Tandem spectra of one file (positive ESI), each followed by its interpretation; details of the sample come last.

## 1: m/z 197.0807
[123.0423,5];
[125.0588,21] "C7H9O2+";
[137.0598,6] "C8H9O2+";
[137.0994,6];
[151.0381,100] "C8H7O3+";
[151.0746,14] "C9H11O2+";
[152.0409,5];
[178.0923,4];
[179.0695,46] "C10H11O3+";
[197.0803,72] "C10H13O4+ (precursor)"
Assignment: Composition C10H13O4+; not identified further. Likely class: Organooxygen compounds. Possibly formed in the source. Estimated probability 1.00. Observed at 1.9 min.

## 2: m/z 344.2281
[89.0591,25] "C4H9O2+ (*CCOCCO)";
[133.0850,43] "C6H13O3+ (*CCOCCOCCO)";
[153.0534,6] "C8H9O3+";
[154.0617,5];
[177.1129,22];
[185.0803,26] "C9H13O4+";
[221.1377,5];
[327.2009,100] "C14H31O8+";
[328.2045,20];
[344.2286,7] "C14H34NO8+ (precursor)"
Assignment: Best structure, with high confidence: heptaethylene glycol, OCCOCCOCCOCCOCCOCCOCCO (C14H30O8, [M+NH4]+). Likely class: Organooxygen compounds. Estimated probability 0.96. Observed at 2.0 min.
Chance of each structure for C14H30O8 [M+NH4]+: 96% heptaethylene glycol, OCCOCCOCCOCCOCCOCCOCCO; 4% none of these

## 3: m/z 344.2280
[89.0588,40] "C4H9O2+ (*CCOCCO)";
[133.0849,43] "C6H13O3+ (*CCOCCOCCO)";
[153.0551,6];
[154.0634,4];
[177.1118,14] "C8H17O4+ (*CCOCCOCCOCCO)";
[185.0800,19] "C9H13O4+";
[221.1385,5];
[327.2012,100] "C14H31O8+";
[328.2041,21];
[344.2259,8] "C14H34NO8+ (precursor)"
Assignment: Best structure, with high confidence: heptaethylene glycol, OCCOCCOCCOCCOCCOCCOCCO (C14H30O8, [M+NH4]+). Likely class: Organooxygen compounds. Estimated probability 0.96. Observed at 2.0 min.
Chance of each structure for C14H30O8 [M+NH4]+: 96% heptaethylene glycol, OCCOCCOCCOCCOCCOCCOCCO; 4% none of these

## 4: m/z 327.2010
[89.0591,72] "C4H9O2+ (*CCOCCO)";
[133.0853,86] "C6H13O3+ (*CCOCCOCCO)";
[134.0882,5];
[177.1115,31] "C8H17O4+ (*CCOCCOCCOCCO)";
[178.1185,3];
[221.1340,4];
[229.0709,3];
[239.1493,8];
[283.1754,7];
[327.2011,100] "C14H31O8+ (precursor)"
Assignment: Best structure, with high confidence: heptaethylene glycol, OCCOCCOCCOCCOCCOCCOCCO (C14H30O8, [M+H]+). Likely class: Organooxygen compounds. Estimated probability 0.96. Observed at 2.0 min.
Chance of each structure for C14H30O8 [M+H]+: 96% heptaethylene glycol, OCCOCCOCCOCCOCCOCCOCCO; 4% none of these

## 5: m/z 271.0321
[108.0430,12] "C6H6NO+";
[110.0597,8] "C6H8NO+";
[111.0820,7];
[123.1144,8];
[156.0099,100] "C6H6NO2S+ (*S(=O)(=O)c1ccc(N)cc1)";
[161.0632,8];
[177.9899,8];
[253.1581,11];
[254.1562,10];
[271.0311,34] "C9H11N4O2S2+ (precursor)"
Assignment: Best structure, with high confidence: sulfamethizole, Cc1nnc(NS(=O)(=O)c2ccc(N)cc2)s1 (C9H10N4O2S2, [M+H]+). Likely class: Benzene and substituted derivatives. Estimated probability 1.00. Observed at 2.1 min.
Chance of each structure for C9H10N4O2S2 [M+H]+: 100% sulfamethizole, Cc1nnc(NS(=O)(=O)c2ccc(N)cc2)s1; 0% none of these

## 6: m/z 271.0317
[92.0486,3] "C6H6N+ (*c1ccc(N)cc1)";
[96.0405,1];
[108.0438,14] "C6H6NO+";
[116.0281,2];
[118.0248,1];
[156.0112,100] "C6H6NO2S+ (*S(=O)(=O)c1ccc(N)cc1)";
[157.0131,8];
[158.0074,5];
[269.1405,1];
[271.0322,54] "C9H11N4O2S2+ (precursor)"
Assignment: C9H10N4O2S2, seen as [M+H]+. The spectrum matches sulfamethizole, Cc1nnc(NS(=O)(=O)c2ccc(N)cc2)s1 (MSI level 2). Class: Benzene and substituted derivatives. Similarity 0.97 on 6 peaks. Observed at 2.1 min.

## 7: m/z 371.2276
[89.0587,88] "C4H9O2+";
[133.0848,100] "C6H13O3+";
[177.1113,53] "C8H17O4+";
[178.1184,4];
[221.1370,8] "C10H21O5+";
[239.1479,5] "C10H23O6+";
[283.1747,7] "C12H27O7+";
[309.1961,4];
[327.2026,9];
[371.2261,80] "C16H35O9+ (precursor)"
Assignment: Composition C16H35O9+; not identified further. Likely class: Organooxygen compounds. Estimated probability 0.99. Observed at 2.2 min.

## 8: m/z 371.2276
[89.0587,81] "C4H9O2+";
[133.0855,98] "C6H13O3+";
[134.0899,6];
[177.1116,48] "C8H17O4+";
[178.1129,6];
[221.1377,12] "C10H21O5+";
[265.1624,6] "C12H25O6+";
[283.1745,11] "C12H27O7+";
[327.2005,10] "C14H31O8+";
[371.2275,100] "C16H35O9+ (precursor)"
Assignment: Composition C16H35O9+; not identified further. Likely class: Organooxygen compounds. Estimated probability 1.00. Observed at 2.2 min.

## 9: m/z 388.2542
[89.0587,17] "C4H9O2+ (*CCOCCO)";
[133.0852,23] "C6H13O3+ (*CCOCCOCCO)";
[177.1117,14] "C8H17O4+ (*CCOCCOCCOCCO)";
[221.1382,4];
[283.1740,3];
[327.1987,3];
[371.2272,100] "C16H35O9+";
[372.2300,15];
[373.2339,2];
[388.2538,16] "C16H38NO9+ (precursor)"
Assignment: Best structure, with high confidence: Octaethylene glycol, OCCOCCOCCOCCOCCOCCOCCOCCO (C16H34O9, [M+NH4]+). Likely class: Organooxygen compounds. Estimated probability 0.90. Observed at 2.3 min.
Chance of each structure for C16H34O9 [M+NH4]+: 90% Octaethylene glycol, OCCOCCOCCOCCOCCOCCOCCOCCO; 10% none of these

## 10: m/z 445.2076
[111.0432,5] "C6H7O2+";
[175.0771,4];
[187.1111,5] "C13H15O+";
[193.0858,8] "C11H13O3+";
[199.1118,3] "C14H15O+";
[211.1112,3] "C15H15O+";
[217.1217,4] "C14H17O2+";
[247.1341,16];
[265.1429,100] "C15H21O4+";
[266.1473,15]
Assignment: C21H32O10, [M+H]+: CC(C=CC1(O)C2(C)COC1(C)CC(OC1OC(CO)C(O)C(O)C1O)C2)=CC(=O)O or an isomer (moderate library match). (Lipids and lipid-like molecules / Prenol lipids). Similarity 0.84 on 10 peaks. Observed at 2.3 min.

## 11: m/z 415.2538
[89.0588,77] "C4H9O2+ (*CCOCCO)";
[133.0853,100] "C6H13O3+ (*CCOCCOCCO)";
[134.0879,7];
[177.1116,56] "C8H17O4+ (*CCOCCOCCOCCO)";
[178.1147,3];
[221.1385,15];
[265.1666,6];
[327.2001,6] "C14H31O8+ (*OCCOCCOCCOCCOCCOCCOCCO)";
[371.2297,7];
[415.2534,90] "C18H39O10+ (precursor)"
Assignment: C18H38O10, seen as [M+H]+. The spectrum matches Nonaethylene glycol, OCCOCCOCCOCCOCCOCCOCCOCCOCCO (MSI level 2). Class: Organic oxygen compounds > Organooxygen compounds. Observed at 2.4 min.

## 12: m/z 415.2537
[89.0587,69] "C4H9O2+ (*CCOCCO)";
[133.0853,94] "C6H13O3+ (*CCOCCOCCO)";
[134.0894,5];
[177.1120,54] "C8H17O4+ (*CCOCCOCCOCCO)";
[221.1383,16] "C10H21O5+ (*CCOCCOCCOCCOCCO)";
[265.1642,7] "C12H25O6+ (*CCOCCOCCOCCOCCOCCO)";
[309.1931,3];
[327.1999,6] "C14H31O8+ (*OCCOCCOCCOCCOCCOCCOCCO)";
[371.2277,8];
[415.2533,100] "C18H39O10+ (precursor)"
Assignment: [M+H]+ of Nonaethylene glycol (C18H38O10); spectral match. OCCOCCOCCOCCOCCOCCOCCOCCOCCO. Class: Organic oxygen compounds / Organooxygen compounds. Observed at 2.4 min.

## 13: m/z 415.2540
[89.0588,79] "C4H9O2+ (*CCOCCO)";
[133.0853,96] "C6H13O3+ (*CCOCCOCCO)";
[175.0963,5] "C8H15O4+";
[177.1119,58] "C8H17O4+ (*CCOCCOCCOCCO)";
[221.1383,22] "C10H21O5+ (*CCOCCOCCOCCOCCO)";
[265.1630,5] "C12H25O6+ (*CCOCCOCCOCCOCCOCCO)";
[283.1751,7] "C12H27O7+ (*OCCOCCOCCOCCOCCOCCO)";
[327.2022,8];
[371.2247,9] "C16H35O9+";
[415.2532,100] "C18H39O10+ (precursor)"
Assignment: Nonaethylene glycol, C18H38O10, [M+H]+, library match (level 2). SMILES OCCOCCOCCOCCOCCOCCOCCOCCOCCO. Class: Organooxygen compounds. Observed at 2.4 min.

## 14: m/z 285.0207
[92.0495,4];
[108.0441,15] "C6H6NO+";
[130.0143,3];
[156.0111,100] "C6H6NO2S+ (*S(=O)(=O)c1ccc(N)cc1)";
[157.0124,7];
[196.0867,2];
[204.0835,2];
[205.0918,2];
[283.1496,4];
[285.0209,45] "C10H10ClN4O2S+ (precursor)"
Assignment: Best structure, with high confidence: Sulfachloropyridazine, Nc1ccc(S(=O)(=O)Nc2ccc(Cl)nn2)cc1 (C10H9ClN4O2S, [M+H]+). Likely class: Benzene and substituted derivatives. Estimated probability 0.90. Observed at 2.4 min.
Chance of each structure for C10H9ClN4O2S [M+H]+: 90% Sulfachloropyridazine, Nc1ccc(S(=O)(=O)Nc2ccc(Cl)nn2)cc1; 4% Sulfaclozine, Nc1ccc(S(=O)(=O)Nc2cncc(Cl)n2)cc1; 6% none of these

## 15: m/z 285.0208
[92.0483,4] "C6H6N+ (*c1ccc(N)cc1)";
[108.0443,15] "C6H6NO+";
[109.0475,2];
[130.0142,3];
[156.0113,100] "C6H6NO2S+ (*S(=O)(=O)c1ccc(N)cc1)";
[157.0141,7];
[158.0060,2];
[213.1118,1];
[283.1507,3];
[285.0208,50] "C10H10ClN4O2S+ (precursor)"
Assignment: Best structure, with high confidence: Sulfachloropyridazine, Nc1ccc(S(=O)(=O)Nc2ccc(Cl)nn2)cc1 (C10H9ClN4O2S, [M+H]+). Likely class: Benzene and substituted derivatives. Estimated probability 0.91. Observed at 2.5 min.
Chance of each structure for C10H9ClN4O2S [M+H]+: 91% Sulfachloropyridazine, Nc1ccc(S(=O)(=O)Nc2ccc(Cl)nn2)cc1; 4% Sulfaclozine, Nc1ccc(S(=O)(=O)Nc2cncc(Cl)n2)cc1; 5% none of these

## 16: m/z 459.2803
[87.0424,5];
[89.0589,89] "C4H9O2+ (*CCOCCO)";
[133.0851,100] "C6H13O3+ (*CCOCCOCCO)";
[134.0891,9];
[177.1119,59] "C8H17O4+ (*CCOCCOCCOCCO)";
[221.1389,19];
[265.1640,9] "C12H25O6+ (*CCOCCOCCOCCOCCOCCO)";
[371.2303,9];
[415.2539,8];
[459.2806,92] "C20H43O11+ (precursor)"
Assignment: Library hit: decaethylene glycol; C20H42O11; [M+H]+; OCCOCCOCCOCCOCCOCCOCCOCCOCCOCCO. Belongs to Organooxygen compounds. Observed at 2.5 min.

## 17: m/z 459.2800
[89.0587,78] "C4H9O2+ (*CCOCCO)";
[131.0712,5];
[133.0853,100] "C6H13O3+ (*CCOCCOCCO)";
[134.0892,6];
[177.1115,57] "C8H17O4+ (*CCOCCOCCOCCO)";
[221.1381,13] "C10H21O5+ (*CCOCCOCCOCCOCCO)";
[265.1639,8] "C12H25O6+ (*CCOCCOCCOCCOCCOCCO)";
[371.2269,7] "C16H35O9+ (*OCCOCCOCCOCCOCCOCCOCCOCCO)";
[415.2497,7];
[459.2795,94] "C20H43O11+ (precursor)"
Assignment: [M+H]+, C20H42O11, OCCOCCOCCOCCOCCOCCOCCOCCOCCOCCO, decaethylene glycol [level 2]. (Organic oxygen compounds > Organooxygen compounds). Observed at 2.5 min.

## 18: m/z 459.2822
[89.0585,73] "C4H9O2+ (*CCOCCO)";
[133.0855,100] "C6H13O3+ (*CCOCCOCCO)";
[134.0890,7];
[177.1121,59] "C8H17O4+ (*CCOCCOCCOCCO)";
[178.1137,5];
[221.1399,17];
[265.1661,11];
[309.1900,5] "C14H29O7+ (*CCOCCOCCOCCOCCOCCOCCO)";
[415.2560,6];
[459.2814,85] "C20H43O11+ (precursor)"
Assignment: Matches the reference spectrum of decaethylene glycol. Formula C20H42O11, ion [M+H]+, structure OCCOCCOCCOCCOCCOCCOCCOCCOCCOCCO. (Organic oxygen compounds / Organooxygen compounds). Observed at 2.5 min.

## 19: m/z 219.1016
[128.0609,5] "C10H8+•";
[147.0648,5];
[157.0600,10];
[169.0634,9] "C12H9O+";
[174.0663,33] "C11H10O2+•";
[189.0910,20] "C12H13O2+";
[201.0847,6];
[201.1071,6];
[202.0903,5];
[219.1019,100] "C13H15O3+ (precursor)"
Assignment: Composition C13H15O3+; not identified further. Estimated probability 0.97. Observed at 2.6 min.

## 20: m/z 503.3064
[87.0423,7];
[89.0588,83] "C4H9O2+ (*CCOCCO)";
[133.0853,100] "C6H13O3+ (*CCOCCOCCO)";
[175.0975,8];
[177.1121,56] "C8H17O4+ (*CCOCCOCCOCCO)";
[221.1382,17] "C10H21O5+ (*CCOCCOCCOCCOCCO)";
[265.1636,7] "C12H25O6+ (*CCOCCOCCOCCOCCOCCO)";
[283.1784,6];
[309.1902,10];
[503.3081,82] "C22H47O12+ (precursor)"
Assignment: Putatively undecaethylene glycol (C22H46O12, [M+H]+): C(COCCOCCOCCOCCOCCO)OCCOCCOCCOCCOCCO. Compound class: Organooxygen compounds. Observed at 2.6 min.

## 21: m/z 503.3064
[87.0432,5] "C4H7O2+";
[89.0588,82] "C4H9O2+ (*CCOCCO)";
[133.0854,100] "C6H13O3+ (*CCOCCOCCO)";
[175.0963,5] "C8H15O4+";
[177.1120,61] "C8H17O4+ (*CCOCCOCCOCCO)";
[221.1383,15] "C10H21O5+ (*CCOCCOCCOCCOCCO)";
[265.1643,7] "C12H25O6+ (*CCOCCOCCOCCOCCOCCO)";
[309.1922,5];
[459.2782,10];
[503.3060,81] "C22H47O12+ (precursor)"
Assignment: [M+H]+, C22H46O12, OCCOCCOCCOCCOCCOCCOCCOCCOCCOCCOCCO, undecaethylene glycol [level 2]. Compound class: Organooxygen compounds. Observed at 2.6 min.

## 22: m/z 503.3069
[87.0438,7] "C4H7O2+";
[89.0587,69] "C4H9O2+";
[131.0684,9];
[133.0849,100] "C6H13O3+";
[134.0903,15];
[177.1121,47] "C8H17O4+";
[221.1376,20] "C10H21O5+";
[265.1649,9];
[309.1877,8];
[503.3073,87] "C22H47O12+ (precursor)"
Assignment: C22H46O12, [M+H]+: undecaethylene glycol or an isomer (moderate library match). OCCOCCOCCOCCOCCOCCOCCOCCOCCOCCOCCO. Class: Organic oxygen compounds / Organooxygen compounds. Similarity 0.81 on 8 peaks. Observed at 2.6 min.

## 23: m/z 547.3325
[87.0427,6] "C4H7O2+";
[89.0588,55] "C4H9O2+";
[133.0852,99] "C6H13O3+";
[177.1119,59] "C8H17O4+";
[221.1371,23] "C10H21O5+";
[265.1642,10] "C12H25O6+";
[309.1907,7] "C14H29O7+";
[397.2436,7];
[503.3050,8] "C22H47O12+";
[547.3334,100] "C24H51O13+ (precursor)"
Assignment: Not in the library, but it fragments like decaethylene glycol (OCCOCCOCCOCCOCCOCCOCCOCCOCCOCCO) offset by +88.0524 = +C4H8O2. (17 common, 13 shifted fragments) So [M+H]+ of C24H50O13. Treat the relationship as a lead only. Observed at 2.7 min.

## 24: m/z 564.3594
[89.0589,27] "C4H9O2+";
[131.0704,3] "C6H11O3+";
[133.0849,20] "C6H13O3+";
[177.1119,10] "C8H17O4+";
[221.1407,6];
[397.2437,3];
[547.3309,72] "C24H51O13+";
[548.3381,17];
[549.3345,4];
[564.3581,100] "C24H54NO13+ (precursor)"
Assignment: Level 3: C24H50O13 | [M+NH4]+ | dodecaethylene glycol or isomer | OCCOCCOCCOCCOCCOCCOCCOCCOCCOCCOCCOCCO. Compound class: Organic oxygen compounds > Organooxygen compounds. Observed at 2.7 min.

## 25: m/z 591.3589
[87.0430,8] "C4H7O2+";
[89.0587,50] "C4H9O2+";
[133.0850,66] "C6H13O3+";
[177.1113,41] "C8H17O4+";
[221.1387,17];
[265.1646,11] "C12H25O6+";
[309.1909,7];
[353.2159,6];
[547.3305,7];
[591.3582,100] "C26H55O14+ (precursor)"
Assignment: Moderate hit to HO-PEG13-OH, C(COCCOCCOCCOCCOCCOCCOCCOCCO)OCCOCCOCCOCCO; C26H54O14 as [M+H]+. The formula is firmer than the structure. Observed at 2.8 min.

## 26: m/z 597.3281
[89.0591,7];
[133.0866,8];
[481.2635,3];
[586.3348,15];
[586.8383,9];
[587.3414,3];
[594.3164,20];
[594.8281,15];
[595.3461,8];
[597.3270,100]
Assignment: No confident match or formula. Observed at 3.3 min.

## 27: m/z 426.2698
[89.0597,4] "C4H9O2+";
[125.0951,5] "C8H13O+";
[133.0851,5] "C6H13O3+";
[215.1276,100] "C11H19O4+";
[216.1315,11];
[259.1551,7];
[391.2324,43] "C19H35O8+";
[392.2362,6];
[409.2445,21];
[426.2754,8]
Assignment: Ion C19H40NO9+, likely [M+NH4]+ of C19H36O9; structure open. Estimated probability 0.98. Observed at 3.5 min.
Chance of each structure for C19H36O9 [M+NH4]+: 19% O=C(O)CCCCCCCC(=O)OCCOCCOCCOCCOCCO (in silico); 81% none of these

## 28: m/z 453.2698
[89.0587,8] "C4H9O2+";
[125.0951,5] "C8H13O+";
[215.1278,100] "C11H19O4+";
[216.1295,10];
[259.1529,9] "C13H23O5+";
[303.1815,8];
[435.2579,33] "C21H39O9+";
[436.2630,6];
[451.2649,14];
[453.2691,12]
Assignment: Ion C21H41O10+, likely [M+H]+ of C21H40O10; structure open. Estimated probability 0.90. Observed at 3.6 min.
Chance of each structure for C21H40O10 [M+H]+: 20% O=C(O)CCCCCCCC(=O)OCCOCCOCCOCCOCCOCCO (in silico); 80% none of these

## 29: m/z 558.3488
[133.0831,9];
[215.1274,100] "C11H19O4+";
[259.1530,15] "C13H23O5+";
[303.1819,9];
[347.2096,7];
[523.3089,31] "C25H47O11+";
[524.3157,12];
[541.3185,24] "C25H49O12+";
[542.3234,9];
[558.3475,63] "C25H52NO12+ (precursor)"
Assignment: Ion C25H52NO12+, likely [M+NH4]+ of C25H48O12; structure open. Estimated probability 0.96. Observed at 3.7 min.
Chance of each structure for C25H48O12 [M+NH4]+: 15% O=C(O)CCCCCCCC(=O)OCCOCCOCCOCCOCCOCCOCCOCCO (in silico); 6% O=C(CCCCCCCC(=O)OCCOCCOCCOCCO)OCCOCCOCCOCCO (in silico); 79% none of these

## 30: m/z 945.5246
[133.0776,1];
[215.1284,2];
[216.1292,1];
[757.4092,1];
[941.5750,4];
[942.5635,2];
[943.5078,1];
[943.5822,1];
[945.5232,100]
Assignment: Unassigned. Observed at 3.8 min.

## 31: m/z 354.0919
[167.0732,10];
[168.0808,13];
[169.0884,15];
[181.0759,8];
[185.0008,18] "C6H5N2O3S+";
[215.2008,6];
[233.0780,6] "C14H14FS+";
[319.2253,7];
[352.2082,10];
[354.0922,100] "C15H17FN3O4S+ (precursor)"
Assignment: Formula only (level 4): C15H16FN3O4S, [M+H]+. Observed at 4.1 min.

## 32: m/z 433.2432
[97.1000,8] "C7H13+";
[125.0960,22] "C8H13O+";
[171.1015,17] "C9H15O3+";
[189.1105,14] "C9H17O4+";
[227.1273,70] "C12H19O4+";
[228.1309,11];
[245.1377,100] "C12H21O5+";
[246.1414,11];
[397.2206,17] "C21H33O7+";
[415.2316,36] "C21H35O8+"
Assignment: Tentative composition C21H37O9+. Observed at 4.1 min.

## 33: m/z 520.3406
[104.1060,12] "C5H14NO+";
[184.0734,55] "C5H15NO4P+";
[185.0767,11];
[449.1676,8];
[454.1746,11];
[517.3210,38];
[517.8150,22];
[518.3129,21];
[518.3760,9];
[520.3416,100] "C26H51NO7P+ (precursor)"
Assignment: Fragments are those of a lysophosphatidylcholine. Mass fits LPC 18:2, C26H50NO7P, as [M+H]+. Observed at 5.9 min.

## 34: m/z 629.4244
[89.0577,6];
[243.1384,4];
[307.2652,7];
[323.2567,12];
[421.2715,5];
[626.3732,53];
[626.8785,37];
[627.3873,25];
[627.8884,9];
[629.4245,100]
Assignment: No confident match or formula. Observed at 5.9 min.

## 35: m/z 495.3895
[85.1015,23] "C6H13+";
[89.0590,100] "C4H9O2+";
[133.0854,96] "C6H13O3+";
[177.1117,68] "C8H17O4+";
[221.1403,20];
[257.2469,33] "C16H33O2+";
[301.2727,25];
[327.2030,37];
[461.2563,20];
[495.3889,92] "C26H55O8+ (precursor)"
Assignment: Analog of Laureth-5 (CCCCCCCCCCCCOCCOCCOCCOCCOCCO); mass difference +88.0524, +C4H8O2. 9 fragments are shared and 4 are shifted. Formula C26H54O8, [M+H]+. Treat the relationship as a lead only. Observed at 6.5 min.

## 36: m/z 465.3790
[85.1007,31] "C6H13+";
[89.0589,95];
[133.0855,92];
[169.1947,23] "C12H25+";
[177.1122,43];
[195.1185,23];
[213.2208,24] "C14H29O+";
[257.2480,43];
[283.1744,100] "C12H27O7+";
[465.3777,23] "C25H53O7+ (precursor)"
Assignment: Ion C25H53O7+, likely [M+H]+ of C25H52O7; structure open. Estimated probability 0.94. Observed at 6.7 min.
Chance of each structure for C25H52O7 [M+H]+: 34% CCCCCCCCCCCCCOCCOCCOCCOCCOCCOCCO; 13% CC(C)CCCCCCCCCCOCCOCCOCCOCCOCCOCCO; 53% none of these

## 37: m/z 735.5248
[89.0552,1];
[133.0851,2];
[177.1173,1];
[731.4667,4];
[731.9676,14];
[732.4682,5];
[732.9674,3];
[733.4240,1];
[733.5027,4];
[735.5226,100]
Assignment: No annotation. Observed at 6.8 min.

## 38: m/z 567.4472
[85.0993,30];
[89.0593,100] "C4H9O2+";
[133.0851,91] "C6H13O3+";
[177.1117,22] "C8H17O4+";
[271.2632,55];
[283.2614,24] "C18H35O2+";
[309.2779,25] "C20H37O2+";
[315.2873,27] "C19H39O3+";
[371.2292,52];
[567.4497,23] "C30H63O9+ (precursor)"
Assignment: Ion C30H63O9+, likely [M+H]+ of C30H62O9; structure open. Likely class: Organooxygen compounds. Estimated probability 0.96. Observed at 7.0 min.
Chance of each structure for C30H62O9 [M+H]+: 41% CCCCCCCCCCCCCCOCCOCCOCCOCCOCCOCCOCCOCCO; 8% CCCCCCCCCCCCCOCCOCCOCCOCCOCCOCCOCCOCCOC; 51% none of these
